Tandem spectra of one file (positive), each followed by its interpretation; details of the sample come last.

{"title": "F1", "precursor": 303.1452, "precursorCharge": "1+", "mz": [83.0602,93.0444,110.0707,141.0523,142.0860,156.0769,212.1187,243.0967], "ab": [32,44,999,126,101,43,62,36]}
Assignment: Likely formula C15H18N4O3 ([M+H]+, ion C15H19N4O3+). Class: Carboxylic acids and derivatives. Estimated probability 0.97. Elutes at 168 s.
Peak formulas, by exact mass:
93.0444 = C5H5N2+
110.0707 = C5H8N3+
141.0523 = C5H7N3O2+•
142.0860 = C7H12NO2+
156.0769 = C6H10N3O2+
Ranked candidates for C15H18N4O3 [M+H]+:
Histidinyl-Phenylalanine, NC(Cc1cnc[nH]1)C(=O)NC(Cc1ccccc1)C(=O)O 0.24
something else 0.76

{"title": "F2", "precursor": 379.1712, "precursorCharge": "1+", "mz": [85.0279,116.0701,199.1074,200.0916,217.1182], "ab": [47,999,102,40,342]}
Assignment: Likely formula C15H26N2O9 ([M+H]+, ion C15H27N2O9+). Estimated probability 0.71. Elutes at 160 s.
Peak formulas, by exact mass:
85.0279 = C4H5O2+
116.0701 = C5H10NO2+
199.1074 = C9H15N2O3+
217.1182 = C9H17N2O4+

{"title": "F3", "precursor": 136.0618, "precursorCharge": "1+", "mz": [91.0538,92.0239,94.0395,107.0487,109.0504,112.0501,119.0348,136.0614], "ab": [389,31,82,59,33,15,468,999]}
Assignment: Ion formula C5H6N5+; adduct and structure open. Estimated probability 1.00. Elutes at 160 s.
Peak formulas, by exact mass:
92.0239 = C4H2N3+ (loss of CH4N2)
94.0395 = C4H4N3+ (loss of CH2N2)
109.0504 = C4H5N4+ (loss of HCN)
119.0348 = C5H3N4+ (loss of NH3)
136.0614 = precursor

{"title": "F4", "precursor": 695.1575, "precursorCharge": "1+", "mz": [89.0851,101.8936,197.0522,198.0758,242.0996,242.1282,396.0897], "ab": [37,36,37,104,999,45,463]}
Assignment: No confident match or formula. Elutes at 180 s.

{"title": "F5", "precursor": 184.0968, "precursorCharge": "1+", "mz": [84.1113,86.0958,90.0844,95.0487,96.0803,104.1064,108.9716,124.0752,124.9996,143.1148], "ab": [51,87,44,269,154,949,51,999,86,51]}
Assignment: Ion formula C9H14NO3+; adduct and structure open. May be an in-source fragment. Estimated probability 0.99. Elutes at 125 s.
Peak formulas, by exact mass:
86.0958 = C5H12N+ (loss of C4H2O3)
95.0487 = C6H7O+ (loss of C3H7NO2)
96.0803 = C6H10N+ (loss of C3H4O3)
124.0752 = C7H10NO+ (loss of C2H4O2)

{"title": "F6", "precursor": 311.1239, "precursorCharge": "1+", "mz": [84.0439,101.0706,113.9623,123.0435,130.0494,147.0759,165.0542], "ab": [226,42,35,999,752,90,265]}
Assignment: Likely formula C14H18N2O6 ([M+H]+, ion C14H19N2O6+). Class: Phenylpropanoic acids. Estimated probability 0.99. Elutes at 168 s.
Peak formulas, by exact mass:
84.0439 = C4H6NO+
101.0706 = C4H9N2O+
123.0435 = C7H7O2+
130.0494 = C5H8NO3+
147.0759 = C5H11N2O3+
165.0542 = C9H9O3+
Ranked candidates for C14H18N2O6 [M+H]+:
NC(CCC(=O)NC(CC(=O)O)c1ccc(O)cc1)C(=O)O (in silico) 0.14
something else 0.86

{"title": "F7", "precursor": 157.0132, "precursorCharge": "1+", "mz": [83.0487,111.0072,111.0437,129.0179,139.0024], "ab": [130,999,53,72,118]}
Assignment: Ion formula C6H5O5+; adduct and structure open. Estimated probability 1.00. Elutes at 164 s.
Peak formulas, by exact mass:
111.0072 = C5H3O3+ (loss of CH2O2)
129.0179 = C5H5O4+ (loss of CO)

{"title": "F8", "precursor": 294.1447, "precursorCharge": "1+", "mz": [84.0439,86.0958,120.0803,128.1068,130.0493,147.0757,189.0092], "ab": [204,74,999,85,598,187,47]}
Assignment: [M+H]+ of C14H19N3O4: Phe-Gln, NC(=O)CCC(NC(=O)C(N)Cc1ccccc1)C(=O)O, or an isomer much like it. Class: Carboxylic acids and derivatives. Estimated probability 0.90. Elutes at 177 s.
Peak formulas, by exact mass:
84.0439 = C4H6NO+
86.0958 = C5H12N+
120.0803 = C8H10N+
128.1068 = C7H14NO+
130.0493 = C5H8NO3+
147.0757 = C5H11N2O3+
Ranked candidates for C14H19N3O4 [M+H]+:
Phe-Gln, NC(=O)CCC(NC(=O)C(N)Cc1ccccc1)C(=O)O 0.90
something else 0.10

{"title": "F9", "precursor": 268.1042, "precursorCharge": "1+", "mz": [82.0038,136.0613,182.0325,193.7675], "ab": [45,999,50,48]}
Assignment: Ion formula C10H14N5O4+; adduct and structure open. Estimated probability 0.99. Elutes at 153 s.
Peak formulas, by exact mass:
136.0613 = C5H6N5+
Ranked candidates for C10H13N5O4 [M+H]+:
2-(hydroxymethyl)-5-(2-imino-1H-purin-9-yl)oxolane-3,4-diol, N=c1nc2c(c[nH]1)ncn2C1OC(CO)C(O)C1O 0.14
Adenosine, Nc1ncnc2c1ncn2C1OC(CO)C(O)C1O 0.07
2-(6-aminopurin-9-yl)oxane-3,4,5-triol, Nc1ncnc2c1ncn2C1OCC(O)C(O)C1O 0.04
something else 0.75

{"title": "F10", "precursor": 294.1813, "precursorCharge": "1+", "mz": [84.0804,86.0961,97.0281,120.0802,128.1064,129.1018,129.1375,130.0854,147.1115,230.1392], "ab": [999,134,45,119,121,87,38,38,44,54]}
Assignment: Ion formula probably C15H24N3O3+. Estimated probability 0.79. Elutes at 168 s.
Peak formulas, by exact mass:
84.0804 = C5H10N+
86.0961 = C5H12N+
97.0281 = C5H5O2+
120.0802 = C8H10N+
128.1064 = C7H14NO+
129.1018 = C6H13N2O+
147.1115 = C6H15N2O2+

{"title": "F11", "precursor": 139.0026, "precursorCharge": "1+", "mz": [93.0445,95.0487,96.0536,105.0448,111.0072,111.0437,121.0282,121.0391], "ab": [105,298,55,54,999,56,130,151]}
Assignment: Ion formula C6H3O4+; adduct and structure open. Estimated probability 0.98. Elutes at 163 s.
Peak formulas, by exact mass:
111.0072 = C5H3O3+ (loss of CO)

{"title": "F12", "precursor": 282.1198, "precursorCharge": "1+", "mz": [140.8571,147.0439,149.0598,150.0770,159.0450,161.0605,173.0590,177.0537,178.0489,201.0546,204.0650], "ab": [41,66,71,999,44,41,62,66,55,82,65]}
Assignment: Ion formula C11H16N5O4+; adduct and structure open. Estimated probability 0.96. Elutes at 184 s.
Peak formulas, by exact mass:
150.0770 = C6H8N5+
178.0489 = C9H8NO3+

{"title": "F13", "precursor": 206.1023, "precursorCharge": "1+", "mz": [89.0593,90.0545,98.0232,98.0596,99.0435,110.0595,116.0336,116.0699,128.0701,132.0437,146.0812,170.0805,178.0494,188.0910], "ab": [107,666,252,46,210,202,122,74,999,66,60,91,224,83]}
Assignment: Likely formula C8H15NO5 ([M+H]+, ion C8H16NO5+). Estimated probability 0.99. Elutes at 169 s.
Peak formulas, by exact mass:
89.0593 = C4H9O2+
90.0545 = C3H8NO2+
98.0232 = C4H4NO2+
98.0596 = C5H8NO+
99.0435 = C5H7O2+
110.0595 = C6H8NO+ (loss of C2H8O4)
116.0336 = C4H6NO3+ (loss of C4H10O2)
116.0699 = C5H10NO2+ (loss of C3H6O3)
128.0701 = C6H10NO2+ (loss of C2H6O3)
146.0812 = C6H12NO3+ (loss of C2H4O2)
170.0805 = C8H12NO3+ (loss of 2 H2O)
188.0910 = C8H14NO4+ (loss of H2O)
Ranked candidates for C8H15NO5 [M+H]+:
3-[(2,3-dihydroxy-3-methylbutanoyl)amino]propanoic acid, CC(C)(O)C(O)C(=O)NCCC(=O)O 0.39
3-[(2,4-dihydroxy-3-methylbutanoyl)amino]propanoic acid, CC(CO)C(O)C(=O)NCCC(=O)O 0.09
something else 0.52

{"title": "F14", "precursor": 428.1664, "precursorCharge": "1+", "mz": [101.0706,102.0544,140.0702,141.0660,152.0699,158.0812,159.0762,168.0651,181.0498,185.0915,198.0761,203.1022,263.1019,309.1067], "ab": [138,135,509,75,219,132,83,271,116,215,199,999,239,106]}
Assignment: Likely formula C18H25N3O9 ([M+H]+, ion C18H26N3O9+). Estimated probability 0.99. Elutes at 169 s.
Peak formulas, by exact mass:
101.0706 = C4H9N2O+
102.0544 = C4H8NO2+
140.0702 = C7H10NO2+
141.0660 = C6H9N2O2+
152.0699 = C8H10NO2+
158.0812 = C7H12NO3+
159.0762 = C6H11N2O3+
168.0651 = C8H10NO3+
181.0498 = C9H9O4+
185.0915 = C8H13N2O3+
198.0761 = C9H12NO4+
203.1022 = C8H15N2O4+
263.1019 = C13H15N2O4+
309.1067 = C14H17N2O6+
Ranked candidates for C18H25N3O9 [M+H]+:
CC(O)C(N)C(=O)NC(CCC(=O)O)C(=O)NC(Cc1ccc(O)c(O)c1)C(=O)O (in silico) 0.14
something else 0.86

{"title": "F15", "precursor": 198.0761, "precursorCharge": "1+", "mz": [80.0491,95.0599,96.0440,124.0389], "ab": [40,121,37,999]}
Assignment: Ion formula C9H12NO4+; adduct and structure open. May be an in-source fragment. Estimated probability 1.00. Elutes at 181 s.
Peak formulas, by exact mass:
124.0389 = C6H6NO2+ (loss of C3H6O2)

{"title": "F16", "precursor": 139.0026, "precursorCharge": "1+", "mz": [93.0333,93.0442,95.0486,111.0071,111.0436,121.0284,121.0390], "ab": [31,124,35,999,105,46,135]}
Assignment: Ion formula C6H3O4+; adduct and structure open. Estimated probability 0.98. Elutes at 125 s.
Peak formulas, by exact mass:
111.0071 = C5H3O3+ (loss of CO)

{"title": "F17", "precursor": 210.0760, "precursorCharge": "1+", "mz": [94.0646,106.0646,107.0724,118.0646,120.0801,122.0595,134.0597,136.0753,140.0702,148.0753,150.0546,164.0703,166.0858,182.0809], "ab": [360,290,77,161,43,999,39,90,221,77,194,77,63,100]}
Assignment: Likely formula C10H11NO4 ([M+H]+, ion C10H12NO4+). Estimated probability 0.96. Elutes at 169 s.
Peak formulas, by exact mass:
94.0646 = C6H8N+
106.0646 = C7H8N+
118.0646 = C8H8N+ (loss of C2H4O4)
120.0801 = C8H10N+ (loss of C2H2O4)
122.0595 = C7H8NO+ (loss of C3H4O3)
136.0753 = C8H10NO+ (loss of C2H2O3)
140.0702 = C7H10NO2+ (loss of C3H2O2)
148.0753 = C9H10NO+ (loss of CH2O3)
150.0546 = C8H8NO2+ (loss of C2H4O2)
164.0703 = C9H10NO2+ (loss of CH2O2)
166.0858 = C9H12NO2+ (loss of CO2)
182.0809 = C9H12NO3+ (loss of CO)

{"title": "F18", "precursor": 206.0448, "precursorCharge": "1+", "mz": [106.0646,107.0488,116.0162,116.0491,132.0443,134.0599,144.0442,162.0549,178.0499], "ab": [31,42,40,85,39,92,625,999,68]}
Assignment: Likely formula C10H7NO4 ([M+H]+, ion C10H8NO4+). Estimated probability 0.98. Elutes at 180 s.
Peak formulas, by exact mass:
107.0488 = C7H7O+ (loss of C3HNO3)
116.0491 = C8H6N+ (loss of C2H2O4)
134.0599 = C8H8NO+ (loss of C2O3)
144.0442 = C9H6NO+ (loss of CH2O3)
162.0549 = C9H8NO2+ (loss of CO2)
178.0499 = C9H8NO3+ (loss of CO)

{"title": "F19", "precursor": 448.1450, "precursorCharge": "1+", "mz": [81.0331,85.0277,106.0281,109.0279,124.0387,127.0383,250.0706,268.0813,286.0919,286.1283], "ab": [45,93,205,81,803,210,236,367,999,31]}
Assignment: Ion formula C18H26NO12+; adduct and structure open. Estimated probability 1.00. Elutes at 181 s.
Peak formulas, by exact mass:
81.0331 = C5H5O+
85.0277 = C4H5O2+
106.0281 = C6H4NO+
109.0279 = C6H5O2+
124.0387 = C6H6NO2+
127.0383 = C6H7O3+
250.0706 = C12H12NO5+
268.0813 = C12H14NO6+
286.0919 = C12H16NO7+

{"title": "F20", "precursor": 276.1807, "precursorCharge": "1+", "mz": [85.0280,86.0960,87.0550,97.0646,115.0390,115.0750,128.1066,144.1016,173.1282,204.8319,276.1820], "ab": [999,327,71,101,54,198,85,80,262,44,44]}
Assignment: Fragments are those of a acylcarnitine. Mass fits CAR 6:0;O, C13H25NO5, as [M+H]+. Elutes at 196 s.
Peak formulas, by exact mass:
85.0280 = C4H5O2+
86.0960 = C5H12N+
97.0646 = C6H9O+
115.0390 = C5H7O3+
115.0750 = C6H11O2+
128.1066 = C7H14NO+
144.1016 = C7H14NO2+
276.1820 = precursor

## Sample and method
Sample origin: Sorghum bicolor
Instrument: Orbitrap Fusion
Preparation in this study: Roots ground under dry ice, methanol-chloroform-water extraction, polar phase concentrated 5x; Acquity HSS T3 UPLC, water/acetonitrile with formic acid, Orbitrap Fusion, positive ESI, data-dependent HCD MS2.
Strain: accession PI29
Method: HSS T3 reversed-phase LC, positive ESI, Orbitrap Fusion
Material: root
Study: Sorghum Root Metabolomics
Accession: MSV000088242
